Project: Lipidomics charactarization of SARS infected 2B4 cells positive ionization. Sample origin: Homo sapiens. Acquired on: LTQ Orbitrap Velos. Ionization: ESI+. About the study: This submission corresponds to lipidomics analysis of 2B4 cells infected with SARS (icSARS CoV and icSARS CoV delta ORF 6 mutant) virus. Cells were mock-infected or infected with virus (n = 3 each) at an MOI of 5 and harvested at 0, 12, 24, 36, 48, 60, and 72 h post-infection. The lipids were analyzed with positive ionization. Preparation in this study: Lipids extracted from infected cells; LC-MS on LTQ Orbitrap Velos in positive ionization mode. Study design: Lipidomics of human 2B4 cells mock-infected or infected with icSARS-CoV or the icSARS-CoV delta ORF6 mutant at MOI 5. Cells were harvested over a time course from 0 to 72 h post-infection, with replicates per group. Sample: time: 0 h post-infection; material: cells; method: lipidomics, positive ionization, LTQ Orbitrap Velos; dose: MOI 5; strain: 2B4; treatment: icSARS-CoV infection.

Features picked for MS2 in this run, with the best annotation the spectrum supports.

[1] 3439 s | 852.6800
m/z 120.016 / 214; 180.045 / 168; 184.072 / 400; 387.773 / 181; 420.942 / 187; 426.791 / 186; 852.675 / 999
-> ether phosphatidylcholine; PC O-42:4; C50H94NO7P; [M+H]+. Only the total of carbons and double bonds is known.
Annotated peaks: 184.072 C5H15NO4P+ | 852.675 C50H95NO7P+ precursor

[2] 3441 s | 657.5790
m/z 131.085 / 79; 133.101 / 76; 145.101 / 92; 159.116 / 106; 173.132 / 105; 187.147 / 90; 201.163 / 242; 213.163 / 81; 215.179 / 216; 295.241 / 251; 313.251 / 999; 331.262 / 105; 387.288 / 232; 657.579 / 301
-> Composition C43H77O4+; not identified further.
Annotated peaks: 131.085 C10H11+ | 133.101 C10H13+ | 145.101 C11H13+ | 159.116 C12H15+ | 173.132 C13H17+ | 187.147 C14H19+ | 201.163 C15H21+ | 213.163 C16H21+ | 215.179 C16H23+ | 295.241 C22H31+ | 313.251 C22H33O+ | 331.262 C22H35O2+ | 387.288 C25H39O3+ | 657.579 C43H77O4+ precursor

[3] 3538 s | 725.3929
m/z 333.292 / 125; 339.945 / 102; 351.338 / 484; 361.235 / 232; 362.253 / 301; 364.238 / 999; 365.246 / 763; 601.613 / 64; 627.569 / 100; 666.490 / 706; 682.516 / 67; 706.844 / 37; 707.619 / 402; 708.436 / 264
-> Not annotated.

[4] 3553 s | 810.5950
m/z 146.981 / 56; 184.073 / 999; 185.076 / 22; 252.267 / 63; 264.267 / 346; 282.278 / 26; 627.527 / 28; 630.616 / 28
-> Lipid PC 38:4 (C46H84NO8P, [M+H]+); chains and positions are not fixed.
Annotated peaks: 184.073 C5H15NO4P+ | 252.267 C17H34N+ | 264.267 C18H34N+

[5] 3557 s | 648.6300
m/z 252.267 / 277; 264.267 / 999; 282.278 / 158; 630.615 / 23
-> Ion C42H82NO3+, likely [M+H]+ of C42H81NO3; structure open. Likely class: Sphingolipids.
Annotated peaks: 252.267 C17H34N+ | 264.267 C18H34N+ | 282.278 C18H36NO+

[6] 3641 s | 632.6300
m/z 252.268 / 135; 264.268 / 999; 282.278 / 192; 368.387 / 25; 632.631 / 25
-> Composition C42H82NO2+; not identified further. Likely class: Sphingolipids.
Annotated peaks: 252.268 C17H34N+ | 264.268 C18H34N+ | 282.278 C18H36NO+ | 632.631 C42H82NO2+ precursor

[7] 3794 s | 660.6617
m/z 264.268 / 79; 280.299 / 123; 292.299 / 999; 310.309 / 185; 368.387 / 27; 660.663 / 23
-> Composition C44H86NO2+; not identified further.
Annotated peaks: 264.268 C18H34N+ | 280.299 C19H38N+ | 292.299 C20H38N+ | 310.309 C20H40NO+ | 660.663 C44H86NO2+ precursor

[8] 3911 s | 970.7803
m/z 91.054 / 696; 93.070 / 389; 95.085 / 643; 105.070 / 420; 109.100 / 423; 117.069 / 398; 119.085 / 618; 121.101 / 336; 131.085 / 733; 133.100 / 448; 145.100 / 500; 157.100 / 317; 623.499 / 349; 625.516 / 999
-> Best ion formula, uncertain: C63H104NO6+.
Annotated peaks: 91.054 C7H7+ | 93.070 C7H9+ | 95.085 C7H11+ | 105.070 C8H9+ | 109.100 C8H13+ | 117.069 C9H9+ | 119.085 C9H11+ | 121.101 C9H13+ | 131.085 C10H11+ | 133.100 C10H13+ | 145.100 C11H13+ | 157.100 C12H13+ | 623.499 C41H67O4+ | 625.516 C41H69O4+

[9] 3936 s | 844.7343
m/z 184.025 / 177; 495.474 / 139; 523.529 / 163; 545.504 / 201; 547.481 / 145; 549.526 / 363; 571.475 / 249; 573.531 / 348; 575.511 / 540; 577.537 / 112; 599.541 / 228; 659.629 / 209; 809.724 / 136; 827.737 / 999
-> Composition C53H98NO6+; not identified further. Likely class: Glycerolipids.
Annotated peaks: 495.474 C32H63O3+ | 549.526 C39H67N+• | 659.629 C44H83O3+ (C9H15NO3 lost) | 809.724 C53H95NO4+• | 827.737 C53H97NO5+•

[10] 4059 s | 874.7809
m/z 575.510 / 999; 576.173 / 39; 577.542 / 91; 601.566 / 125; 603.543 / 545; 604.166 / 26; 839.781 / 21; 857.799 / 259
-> Composition C55H104NO6+; not identified further. Likely class: Glycerolipids.

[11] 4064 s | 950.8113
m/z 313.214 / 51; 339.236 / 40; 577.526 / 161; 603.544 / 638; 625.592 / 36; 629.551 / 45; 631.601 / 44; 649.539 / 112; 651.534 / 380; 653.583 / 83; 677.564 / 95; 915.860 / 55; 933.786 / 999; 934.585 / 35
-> Composition C61H108NO6+; not identified further. Likely class: Glycerolipids.
Annotated peaks: 313.214 C21H29O2+ | 631.601 C42H79O3+ | 649.539 C40H73O6+ | 651.534 C43H71O4+ | 653.583 C44H77O3+ | 933.786 C61H105O6+ (NH3 lost)

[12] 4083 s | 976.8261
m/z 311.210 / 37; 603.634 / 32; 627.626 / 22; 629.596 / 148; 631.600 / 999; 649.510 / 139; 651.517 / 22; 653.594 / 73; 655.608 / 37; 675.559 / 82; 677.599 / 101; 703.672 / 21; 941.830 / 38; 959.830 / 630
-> Composition C63H110NO6+; not identified further.
Annotated peaks: 631.600 C42H79O3+ | 959.830 C63H109NO5+•

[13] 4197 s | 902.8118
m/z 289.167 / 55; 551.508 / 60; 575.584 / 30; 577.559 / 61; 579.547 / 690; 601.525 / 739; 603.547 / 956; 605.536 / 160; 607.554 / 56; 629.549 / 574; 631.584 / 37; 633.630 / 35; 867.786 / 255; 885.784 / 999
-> Composition C57H108NO6+; not identified further. Likely class: Glycerolipids.
Annotated peaks: 605.536 C38H71NO4+• | 629.549 C41H73O4+ | 885.784 C57H105O6+ (NH3 lost)

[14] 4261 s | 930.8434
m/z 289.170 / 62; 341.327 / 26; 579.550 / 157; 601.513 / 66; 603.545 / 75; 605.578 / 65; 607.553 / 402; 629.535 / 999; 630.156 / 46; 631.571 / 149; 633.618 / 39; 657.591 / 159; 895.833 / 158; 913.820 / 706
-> Composition C59H112NO6+; not identified further.
Annotated peaks: 629.535 C40H71NO4+• | 895.833 C59H109NO4+• | 913.820 C59H109O6+ (NH3 lost)
